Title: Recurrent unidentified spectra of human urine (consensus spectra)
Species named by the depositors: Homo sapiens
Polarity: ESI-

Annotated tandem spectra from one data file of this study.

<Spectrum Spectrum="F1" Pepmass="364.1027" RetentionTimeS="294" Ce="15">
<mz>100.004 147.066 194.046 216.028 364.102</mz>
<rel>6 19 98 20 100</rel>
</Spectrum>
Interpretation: Not annotated.

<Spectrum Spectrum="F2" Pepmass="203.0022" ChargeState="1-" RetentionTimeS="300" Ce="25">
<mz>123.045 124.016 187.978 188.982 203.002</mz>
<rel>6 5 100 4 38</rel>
<assignment>"C7H7O2-" "" "C6H4O5S-•" "" "precursor"</assignment>
</Spectrum>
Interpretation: The ion is C7H7O5S-. (p = 0.98)

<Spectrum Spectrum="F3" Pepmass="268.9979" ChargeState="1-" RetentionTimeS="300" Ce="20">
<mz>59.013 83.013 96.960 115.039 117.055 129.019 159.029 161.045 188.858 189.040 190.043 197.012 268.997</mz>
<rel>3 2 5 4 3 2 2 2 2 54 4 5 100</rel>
<assignment>"C2H3O2-" "C4H3O2-" "HO4S-" "C5H7O3-" "C5H9O3-" "" "" "" "" "C7H9O6-" "" "C5H9O6S-" "precursor"</assignment>
</Spectrum>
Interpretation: C7H9O9S-; most likely C7H10O9S as [M-H]-. No structure assigned. (p = 0.96)
